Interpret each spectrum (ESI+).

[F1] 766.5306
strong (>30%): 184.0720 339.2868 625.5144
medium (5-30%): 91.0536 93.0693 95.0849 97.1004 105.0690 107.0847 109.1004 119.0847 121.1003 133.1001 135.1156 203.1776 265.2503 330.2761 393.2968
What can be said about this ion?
Composition C43H77NO8P+; not identified further. Class: Glycerophospholipids. (p = 1.00). Eluted at 40.2 min.
Peak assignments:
- 625.5144 C41H69O4+
- 393.2968 C24H41O4+
- 339.2868 C21H39O3+
- 330.2761 C22H36NO+
- 265.2503 C18H33O+
- 203.1776 C15H23+
- 184.0720 C5H15NO4P+
- 135.1156 C10H15+
- 133.1001 C10H13+
- 121.1003 C9H13+
- 119.0847 C9H11+
- 109.1004 C8H13+
- 107.0847 C8H11+
- 105.0690 C8H9+
- 97.1004 C7H13+
- 95.0849 C7H11+
- 93.0693 C7H9+
- 91.0536 C7H7+

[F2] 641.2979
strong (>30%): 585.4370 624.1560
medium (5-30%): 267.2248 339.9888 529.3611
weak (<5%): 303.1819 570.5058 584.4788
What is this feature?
No annotation. Eluted at 42.1 min.

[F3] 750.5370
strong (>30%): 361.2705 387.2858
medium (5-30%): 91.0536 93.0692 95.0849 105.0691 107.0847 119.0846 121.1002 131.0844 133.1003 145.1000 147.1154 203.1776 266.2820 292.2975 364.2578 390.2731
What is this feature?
Composition C43H77NO7P+; not identified further. Class: Glycerophospholipids. (p = 1.00). Eluted at 43.2 min.
Peak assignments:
- 390.2731 C20H41NO4P+
- 387.2858 C25H39O3+
- 364.2578 C18H39NO4P+
- 361.2705 C23H37O3+
- 292.2975 C20H38N+
- 266.2820 C18H36N+
- 203.1776 C15H23+
- 147.1154 C11H15+
- 145.1000 C11H13+
- 133.1003 C10H13+
- 131.0844 C10H11+
- 121.1002 C9H13+
- 119.0846 C9H11+
- 107.0847 C8H11+
- 105.0691 C8H9+
- 95.0849 C7H11+
- 93.0692 C7H9+
- 91.0536 C7H7+

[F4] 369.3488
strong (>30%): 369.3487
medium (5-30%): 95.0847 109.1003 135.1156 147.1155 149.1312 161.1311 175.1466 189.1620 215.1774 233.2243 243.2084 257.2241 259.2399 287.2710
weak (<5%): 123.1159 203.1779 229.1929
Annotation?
Composition C27H45+; not identified further. Class: Steroids and steroid derivatives. (p = 1.00). Eluted at 41.2 min.
Peak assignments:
- 369.3487 C27H45+ precursor
- 287.2710 C21H35+
- 259.2399 C19H31+
- 257.2241 C19H29+
- 243.2084 C18H27+
- 233.2243 C17H29+
- 229.1929 C17H25+
- 215.1774 C16H23+
- 203.1779 C15H23+
- 189.1620 C14H21+
- 175.1466 C13H19+
- 161.1311 C12H17+
- 149.1312 C11H17+
- 147.1155 C11H15+
- 135.1156 C10H15+
- 123.1159 C9H15+
- 109.1003 C8H13+
- 95.0847 C7H11+

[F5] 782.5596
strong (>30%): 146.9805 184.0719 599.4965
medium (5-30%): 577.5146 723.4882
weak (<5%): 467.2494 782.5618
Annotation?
Composition C42H82NNaO8P+; not identified further. Class: Glycerophospholipids. (p = 0.97). Eluted at 43.2 min.
Peak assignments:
- 782.5618 C42H82NNaO8P+ precursor
- 723.4882 C39H73NaO8P+
- 146.9805 C2H5NaO4P+

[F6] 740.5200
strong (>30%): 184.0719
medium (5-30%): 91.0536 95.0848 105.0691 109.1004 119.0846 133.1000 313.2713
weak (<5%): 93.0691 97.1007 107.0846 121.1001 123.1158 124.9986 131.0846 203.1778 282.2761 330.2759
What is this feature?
Composition C41H75NO8P+; not identified further. Class: Glycerophospholipids. (p = 1.00). Eluted at 40.4 min.
Peak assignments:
- 313.2713 C19H37O3+
- 203.1778 C15H23+
- 184.0719 C5H15NO4P+
- 133.1000 C10H13+
- 131.0846 C10H11+
- 123.1158 C9H15+
- 119.0846 C9H11+
- 109.1004 C8H13+
- 105.0691 C8H9+
- 95.0848 C7H11+
- 93.0691 C7H9+
- 91.0536 C7H7+

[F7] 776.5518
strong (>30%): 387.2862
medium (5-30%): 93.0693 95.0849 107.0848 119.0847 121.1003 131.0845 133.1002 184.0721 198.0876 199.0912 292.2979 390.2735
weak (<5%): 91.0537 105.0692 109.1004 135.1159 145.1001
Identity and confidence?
Composition C45H79NO7P+; not identified further. Class: Glycerophospholipids. (p = 1.00). Eluted at 43.2 min.
Peak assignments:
- 390.2735 C20H41NO4P+
- 387.2862 C25H39O3+
- 292.2979 C20H38N+
- 198.0876 C6H17NO4P+
- 184.0721 C5H15NO4P+
- 133.1002 C10H13+
- 131.0845 C10H11+
- 121.1003 C9H13+
- 119.0847 C9H11+
- 109.1004 C8H13+
- 107.0848 C8H11+
- 105.0692 C8H9+
- 95.0849 C7H11+
- 93.0693 C7H9+
- 91.0537 C7H7+

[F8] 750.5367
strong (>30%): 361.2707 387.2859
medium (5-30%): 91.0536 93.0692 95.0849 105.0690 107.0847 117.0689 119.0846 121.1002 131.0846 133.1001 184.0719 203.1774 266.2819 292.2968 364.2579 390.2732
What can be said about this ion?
Composition C43H77NO7P+; not identified further. Class: Glycerophospholipids. (p = 1.00). Eluted at 44.3 min.
Peak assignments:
- 390.2732 C20H41NO4P+
- 387.2859 C25H39O3+
- 364.2579 C18H39NO4P+
- 361.2707 C23H37O3+
- 292.2968 C20H38N+
- 266.2819 C18H36N+
- 203.1774 C15H23+
- 184.0719 C5H15NO4P+
- 133.1001 C10H13+
- 131.0846 C10H11+
- 121.1002 C9H13+
- 119.0846 C9H11+
- 117.0689 C9H9+
- 107.0847 C8H11+
- 105.0690 C8H9+
- 95.0849 C7H11+
- 93.0692 C7H9+
- 91.0536 C7H7+

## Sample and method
Source: Homo sapiens
MS platform: LTQ Orbitrap Velos
Preparation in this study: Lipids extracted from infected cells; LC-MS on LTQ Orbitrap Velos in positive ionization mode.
This injection: treatment: icSARS-CoV delta ORF6 mutant infection; strain: 2B4; material: cells; time: 12 h post-infection; dose: MOI 5; method: lipidomics, positive ionization, LTQ Orbitrap Velos
Project: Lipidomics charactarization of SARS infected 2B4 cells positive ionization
